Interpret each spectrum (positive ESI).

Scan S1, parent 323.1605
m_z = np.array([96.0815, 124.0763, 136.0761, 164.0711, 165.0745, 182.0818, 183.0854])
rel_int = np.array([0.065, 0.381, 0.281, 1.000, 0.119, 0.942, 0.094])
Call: Tentative composition C16H23N2O5+. Observed at 525 s.
Fragment ions: 96.0815 = C6H10N+; 124.0763 = C7H10NO+ (loss of C9H13NO4); 136.0761 = C8H10NO+ (loss of C8H13NO4); 164.0711 = C9H10NO2+ (loss of C7H13NO3); 182.0818 = C9H12NO3+ (loss of C7H11NO2)

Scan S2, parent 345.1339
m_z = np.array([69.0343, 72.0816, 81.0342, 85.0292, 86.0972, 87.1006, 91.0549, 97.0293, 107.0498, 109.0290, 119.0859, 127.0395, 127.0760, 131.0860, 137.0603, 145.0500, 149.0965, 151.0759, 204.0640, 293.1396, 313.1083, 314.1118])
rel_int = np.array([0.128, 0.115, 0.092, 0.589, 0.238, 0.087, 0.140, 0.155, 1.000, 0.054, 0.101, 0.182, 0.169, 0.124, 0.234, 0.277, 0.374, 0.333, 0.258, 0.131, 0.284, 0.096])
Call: No confident match or formula. Observed at 529 s.

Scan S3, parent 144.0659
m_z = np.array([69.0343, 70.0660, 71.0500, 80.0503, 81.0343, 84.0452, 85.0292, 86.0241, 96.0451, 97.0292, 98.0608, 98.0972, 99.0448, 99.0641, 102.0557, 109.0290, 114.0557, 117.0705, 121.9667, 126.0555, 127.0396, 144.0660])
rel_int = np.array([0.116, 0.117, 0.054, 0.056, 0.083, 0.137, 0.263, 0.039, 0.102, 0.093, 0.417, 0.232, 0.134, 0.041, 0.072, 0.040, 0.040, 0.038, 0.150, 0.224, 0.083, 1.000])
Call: Composition C6H10NO3+; not identified further. Observed at 530 s.
Fragment ions: 69.0343 = C4H5O+ (loss of C2H5NO2); 70.0660 = C4H8N+ (loss of C2H2O3); 71.0500 = C4H7O+ (loss of C2H3NO2); 80.0503 = C5H6N+ (loss of CH2O2 + H2O); 81.0343 = C5H5O+ (loss of CH5NO2); 84.0452 = C4H6NO+ (loss of C2H4O2); 85.0292 = C4H5O2+ (loss of C2H5NO); 86.0241 = C3H4NO2+ (loss of C3H6O); 96.0451 = C5H6NO+ (loss of CH4O2); 97.0292 = C5H5O2+ (loss of CH5NO); 98.0608 = C5H8NO+ (loss of CH2O2); 99.0448 = C5H7O2+ (loss of CH3NO); 102.0557 = C4H8NO2+ (loss of C2H2O); 109.0290 = C6H5O2+ (loss of H2O + NH3); 114.0557 = C5H8NO2+ (loss of CH2O); 126.0555 = C6H8NO2+ (loss of H2O); 127.0396 = C6H7O3+ (loss of NH3); 144.0660 = precursor

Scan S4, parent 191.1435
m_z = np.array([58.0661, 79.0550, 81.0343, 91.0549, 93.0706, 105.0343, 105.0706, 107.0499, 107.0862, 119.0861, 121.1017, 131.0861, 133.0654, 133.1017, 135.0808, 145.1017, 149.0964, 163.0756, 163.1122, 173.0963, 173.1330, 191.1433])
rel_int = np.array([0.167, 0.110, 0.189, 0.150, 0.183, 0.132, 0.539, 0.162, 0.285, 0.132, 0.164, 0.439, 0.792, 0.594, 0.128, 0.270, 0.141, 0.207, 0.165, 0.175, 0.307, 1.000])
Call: Composition C13H19O+; not identified further. Observed at 534 s.
Fragment ions: 79.0550 = C6H7+ (loss of C7H12O); 81.0343 = C5H5O+ (loss of C8H14); 91.0549 = C7H7+ (loss of C6H12O); 93.0706 = C7H9+ (loss of C6H10O); 105.0343 = C7H5O+ (loss of C6H14); 105.0706 = C8H9+ (loss of C5H10O); 107.0499 = C7H7O+ (loss of C6H12); 107.0862 = C8H11+ (loss of C5H8O); 119.0861 = C9H11+ (loss of C4H8O); 121.1017 = C9H13+ (loss of C4H6O); 131.0861 = C10H11+ (loss of C3H8O); 133.0654 = C9H9O+ (loss of C4H10); 133.1017 = C10H13+ (loss of C3H6O); 135.0808 = C9H11O+ (loss of C4H8); 145.1017 = C11H13+ (loss of C2H6O); 149.0964 = C10H13O+ (loss of C3H6); 163.1122 = C11H15O+ (loss of C2H4); 173.1330 = C13H17+ (loss of H2O); 191.1433 = precursor

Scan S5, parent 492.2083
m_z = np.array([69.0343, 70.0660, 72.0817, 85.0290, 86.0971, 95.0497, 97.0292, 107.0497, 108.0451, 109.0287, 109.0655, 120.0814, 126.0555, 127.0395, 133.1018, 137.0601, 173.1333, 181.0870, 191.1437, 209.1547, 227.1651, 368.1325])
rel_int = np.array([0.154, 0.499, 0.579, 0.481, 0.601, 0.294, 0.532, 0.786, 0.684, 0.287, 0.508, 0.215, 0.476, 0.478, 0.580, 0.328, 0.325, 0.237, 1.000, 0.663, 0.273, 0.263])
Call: No confident match or formula. Observed at 544 s.

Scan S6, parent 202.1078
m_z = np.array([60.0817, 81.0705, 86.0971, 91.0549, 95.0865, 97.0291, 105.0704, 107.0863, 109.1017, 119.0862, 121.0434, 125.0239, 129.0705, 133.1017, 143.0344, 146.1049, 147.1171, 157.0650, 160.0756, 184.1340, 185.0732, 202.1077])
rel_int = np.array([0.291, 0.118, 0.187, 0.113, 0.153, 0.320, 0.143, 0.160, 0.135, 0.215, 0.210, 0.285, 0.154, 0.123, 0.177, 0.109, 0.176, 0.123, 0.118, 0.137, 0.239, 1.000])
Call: Composition C9H16NO4+; not identified further. Observed at 545 s.
Fragment ions: 60.0817 = C3H10N+ (loss of C6H6O4); 81.0705 = C6H9+ (loss of C3H7NO4); 86.0971 = C5H12N+ (loss of C4H4O4); 91.0549 = C7H7+ (loss of C2H9NO4); 95.0865 = C7H11+ (loss of C2H5NO4); 97.0291 = C5H5O2+ (loss of C4H11NO2); 105.0704 = C8H9+ (loss of CH7NO4); 107.0863 = C8H11+ (loss of CH5NO4); 109.1017 = C8H13+ (loss of CH3NO4); 125.0239 = C6H5O3+ (loss of C3H11NO); 143.0344 = C6H7O4+ (loss of C3H9N); 202.1077 = precursor

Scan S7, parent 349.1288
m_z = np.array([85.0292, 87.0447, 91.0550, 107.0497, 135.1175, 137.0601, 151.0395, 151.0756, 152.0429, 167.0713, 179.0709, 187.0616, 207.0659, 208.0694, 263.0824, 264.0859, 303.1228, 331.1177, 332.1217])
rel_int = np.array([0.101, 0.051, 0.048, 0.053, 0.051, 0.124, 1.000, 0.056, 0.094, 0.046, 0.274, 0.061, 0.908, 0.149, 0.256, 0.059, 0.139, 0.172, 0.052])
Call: No annotation. Observed at 547 s.

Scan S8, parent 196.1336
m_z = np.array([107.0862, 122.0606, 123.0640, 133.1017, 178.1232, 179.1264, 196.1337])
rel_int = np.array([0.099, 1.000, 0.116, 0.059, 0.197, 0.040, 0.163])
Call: Composition C11H18NO2+; not identified further. Observed at 549 s.
Fragment ions: 107.0862 = C8H11+ (loss of C3H7NO2); 122.0606 = C7H8NO+ (loss of C4H10O); 133.1017 = C10H13+ (loss of CH5NO2); 178.1232 = C11H16NO+ (loss of H2O); 196.1337 = precursor

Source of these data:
Species: Cyrtopodium glutiniferum
MS platform: Q Exactive Plus
Preparation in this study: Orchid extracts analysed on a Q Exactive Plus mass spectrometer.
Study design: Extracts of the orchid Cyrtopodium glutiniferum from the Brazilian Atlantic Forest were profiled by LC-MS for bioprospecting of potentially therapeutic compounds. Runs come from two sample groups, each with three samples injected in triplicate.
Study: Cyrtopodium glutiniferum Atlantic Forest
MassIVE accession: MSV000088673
